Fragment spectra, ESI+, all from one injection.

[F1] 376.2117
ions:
  79.055: 1  # C6H7+
  83.050: 1  # C5H7O+
  91.055: 2  # C7H7+
  93.070: 3  # C7H9+
  95.050: 1  # C6H7O+
  107.086: 5  # C8H11+
  109.065: 2  # C7H9O+
  111.081: 1  # C7H11O+
  119.086: 2  # C9H11+
  120.081: 3  # C8H10N+
  121.101: 2  # C9H13+
  123.081: 2  # C8H11O+
  125.096: 2  # C8H13O+
  135.080: 2  # C9H11O+
  151.075: 1  # C9H11O2+
  153.091: 3  # C9H13O2+
  171.117: 1  # C13H15+
  185.095: 1
  206.118: 14  # C12H16NO2+
  217.134: 2
  229.156: 3
  263.139: 2
  298.179: 2
  312.162: 1
  316.191: 4  # C19H26NO3+
  323.150: 1
  332.222: 5  # C20H30NO3+
  335.109: 2
  335.149: 3
  340.156: 2
  340.193: 2
  358.130: 2
  358.166: 3
  358.203: 10  # C21H28NO4+
  359.153: 3
  376.212: 100  # C21H30NO5+ (precursor)
Result: Likely formula C21H29NO5 ([M+H]+, ion C21H30NO5+). Eluted at 5.0 min.
Ranked candidates for C21H29NO5 [M+H]+: CCC1C2C(CCCN3C(C4CCC(=O)O4)CCC23)OC12C=C(C)C(=O)O2 26%; other 74%

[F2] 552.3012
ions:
  75.045: 33  # C3H7O2+
  79.055: 9  # C6H7+
  85.029: 66  # C4H5O2+
  86.097: 8
  91.040: 58  # C3H7O3+
  91.055: 11  # C7H7+
  93.055: 100  # C3H9O3+
  95.050: 9  # C6H7O+
  97.029: 36  # C5H5O2+
  105.070: 11  # C8H9+
  107.086: 8  # C8H11+
  117.070: 7  # C9H9+
  119.086: 14  # C9H11+
  121.101: 22  # C9H13+
  127.039: 42  # C6H7O3+
  129.070: 8  # C10H9+
  131.086: 15  # C10H11+
  133.101: 12
  143.085: 11  # C11H11+
  145.050: 63  # C6H9O4+
  145.102: 8  # C11H13+
  147.080: 15  # C10H11O+
  147.117: 8  # C11H15+
  149.096: 8  # C10H13O+
  157.101: 16  # C12H13+
  161.096: 17  # C11H13O+
  163.060: 79  # C6H11O5+
  175.111: 16  # C12H15O+
  179.106: 11  # C11H15O2+
  185.096: 7  # C13H13O+
  193.122: 19  # C12H17O2+
  209.133: 8  # C16H17+
  227.144: 14  # C16H19O+
  245.153: 26  # C16H21O2+
  255.107: 26  # C9H19O8+
  263.164: 14  # C16H23O3+
Result: Likely formula C25H42O12 ([M+NH4]+, ion C25H46NO12+). Eluted at 5.0 min.

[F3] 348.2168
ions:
  81.070: 2  # C6H9+
  84.081: 1  # C5H10N+
  89.060: 4
  95.086: 2  # C7H11+
  105.070: 1  # C8H9+
  107.086: 2  # C8H11+
  109.065: 2  # C7H9O+
  114.092: 1  # C6H12NO+
  119.086: 2  # C9H11+
  123.081: 1  # C8H11O+
  124.112: 4  # C8H14N+
  131.086: 1  # C10H11+
  133.086: 2
  133.101: 1
  135.081: 1  # C9H11O+
  136.062: 1
  137.096: 1  # C9H13O+
  145.102: 1  # C11H13+
  149.096: 1  # C10H13O+
  229.143: 2  # C12H21O4+
  270.186: 1  # C18H24NO+
  272.201: 1  # C18H26NO+
  284.133: 2
  302.143: 2
  304.192: 1  # C18H26NO3+
  304.226: 2
  307.159: 2
  312.159: 2
  316.158: 1
  316.190: 27  # C19H26NO3+
  330.135: 3
  330.172: 3
  330.207: 4  # C20H28NO3+
  331.121: 1
  331.158: 1
  348.217: 100  # C20H30NO4+ (precursor)
Result: Likely formula C20H29NO4 ([M+H]+, ion C20H30NO4+). Eluted at 4.9 min.

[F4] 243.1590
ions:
  93.070: 6  # C7H9+
  95.086: 19  # C7H11+
  97.065: 30  # C6H9O+
  105.070: 3
  107.086: 16  # C8H11+
  109.102: 4  # C8H13+
  111.081: 4
  113.096: 41  # C7H13O+
  119.086: 4
  121.101: 14  # C9H13+
  123.081: 33  # C8H11O+
  123.117: 5  # C9H15+
  125.096: 4  # C8H13O+
  137.096: 7  # C9H13O+
  139.112: 4
  141.091: 10  # C8H13O2+
  147.117: 10  # C11H15+
  149.096: 20  # C10H13O+
  155.107: 100  # C9H15O2+
  165.127: 4  # C11H17O+
  167.107: 6  # C10H15O2+
  172.087: 4
  189.127: 4  # C13H17O+
  207.138: 13  # C13H19O2+
  216.077: 5
Result: Likely formula C13H22O4 ([M+H]+, ion C13H23O4+). Eluted at 5.4 min.

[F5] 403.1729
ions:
  83.050: 2  # C5H7O+
  93.070: 2  # C7H9+
  95.050: 2  # C6H7O+
  95.086: 3  # C7H11+
  97.065: 2  # C6H9O+
  107.086: 4  # C8H11+
  109.065: 3  # C7H9O+
  121.065: 2  # C8H9O+
  123.081: 3  # C8H11O+
  133.102: 2
  135.081: 3  # C9H11O+
  140.143: 2
  143.085: 2  # C11H11+
  145.102: 2  # C11H13+
  147.081: 3  # C10H11O+
  151.075: 2  # C9H11O2+
  157.101: 2  # C12H13+
  159.117: 3  # C12H15+
  161.096: 2  # C11H13O+
  171.116: 2
  175.076: 2  # C11H11O2+
  183.117: 2  # C14H15+
  187.113: 3  # C13H15O+
  197.097: 2  # C14H13O+
  199.111: 2  # C14H15O+
  341.174: 2  # C19H26NaO4+
  345.131: 21  # C17H22NaO6+
  345.170: 2  # C20H25O5+
  350.169: 2
  357.169: 3  # C19H26NaO5+
  359.186: 2
  362.164: 4
  368.181: 2
  385.163: 6  # C20H26NaO6+
  385.208: 2
  403.174: 100  # C20H28NaO7+ (precursor)
Result: Likely formula C20H28O7 ([M+Na]+, ion C20H28NaO7+). Eluted at 5.8 min.

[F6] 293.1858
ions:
  79.055: 7  # C6H7+
  82.066: 12  # C5H8N+
  100.076: 26  # C5H10NO+
  105.070: 10  # C8H9+
  107.086: 11  # C8H11+
  119.086: 23  # C9H11+
  121.065: 9  # C8H9O+
  121.102: 8  # C9H13+
  123.081: 16  # C8H11O+
  131.083: 13
  133.101: 8
  145.101: 34  # C11H13+
  159.081: 24  # C11H11O+
  159.117: 38  # C12H15+
  161.096: 43  # C11H13O+
  162.127: 10  # C11H16N+
  163.112: 7  # C11H15O+
  172.088: 9
  173.096: 7  # C12H13O+
  175.111: 9  # C12H15O+
  185.119: 7
  187.112: 100  # C13H15O+
  188.107: 10  # C12H14NO+
  204.138: 23  # C13H18NO+
  215.107: 6  # C14H15O2+
  222.149: 8  # C13H20NO2+
  229.122: 10  # C15H17O2+
  230.118: 9  # C14H16NO2+
  230.153: 9
  232.134: 7  # C14H18NO2+
  247.135: 7
  248.128: 8
  275.132: 15
  275.172: 9
  276.124: 10
  293.184: 19  # C16H25N2O3+ (precursor)
Result: Tentative composition C16H25N2O3+. Eluted at 5.0 min.

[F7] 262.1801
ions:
  81.071: 7  # C6H9+
  90.977: 3
  91.055: 86  # C7H7+
  93.070: 3
  95.086: 16  # C7H11+
  105.070: 10  # C8H9+
  117.070: 100  # C9H9+
  121.102: 5  # C9H13+
  129.070: 14  # C10H9+
  131.049: 5  # C9H7O+
  131.085: 29  # C10H11+
  133.065: 4  # C9H9O+
  138.091: 3
  139.095: 4
  143.085: 30  # C11H11+
  145.101: 18  # C11H13+
  147.080: 17  # C10H11O+
  157.101: 4
  167.086: 5  # C13H11+
  181.101: 4  # C14H13+
  183.117: 7  # C14H15+
  185.132: 56  # C14H17+
  199.148: 14  # C15H19+
  209.132: 28  # C16H17+
  227.144: 11  # C16H19O+
  244.098: 4
  244.134: 4
  244.169: 20  # C16H22NO+
  245.154: 6  # C16H21O2+
  262.180: 62  # C16H24NO2+ (precursor)
Result: Composition C16H24NO2+; not identified further. Eluted at 5.8 min.

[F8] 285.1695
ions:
  81.070: 9  # C6H9+
  87.044: 14  # C4H7O2+
  93.070: 14  # C7H9+
  95.086: 49  # C7H11+
  97.065: 34  # C6H9O+
  107.086: 23  # C8H11+
  109.101: 15  # C8H13+
  111.081: 9  # C7H11O+
  113.096: 41  # C7H13O+
  115.039: 29  # C5H7O3+
  119.086: 17  # C9H11+
  121.101: 14  # C9H13+
  133.101: 24
  135.117: 57  # C10H15+
  137.096: 70  # C9H13O+
  139.076: 10  # C8H11O2+
  145.101: 14  # C11H13+
  147.117: 21  # C11H15+
  149.096: 26  # C10H13O+
  151.075: 23  # C9H11O2+
  155.107: 100  # C9H15O2+
  163.111: 10  # C11H15O+
  171.117: 18  # C13H15+
  185.132: 16  # C14H17+
  187.112: 10  # C13H15O+
  189.127: 29  # C13H17O+
  191.106: 21  # C12H15O2+
  193.086: 13
  203.143: 22  # C14H19O+
  207.138: 13  # C13H19O2+
  209.117: 17
  213.127: 10  # C15H17O+
  221.153: 18
  231.138: 53  # C15H19O2+
  249.148: 66  # C15H21O3+
  267.159: 92  # C15H23O4+
Result: Likely formula C15H24O5 ([M+H]+, ion C15H25O5+). Eluted at 5.1 min.

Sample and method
Source given for the study: environmental samples
Acquired on: Q Exactive
Preparation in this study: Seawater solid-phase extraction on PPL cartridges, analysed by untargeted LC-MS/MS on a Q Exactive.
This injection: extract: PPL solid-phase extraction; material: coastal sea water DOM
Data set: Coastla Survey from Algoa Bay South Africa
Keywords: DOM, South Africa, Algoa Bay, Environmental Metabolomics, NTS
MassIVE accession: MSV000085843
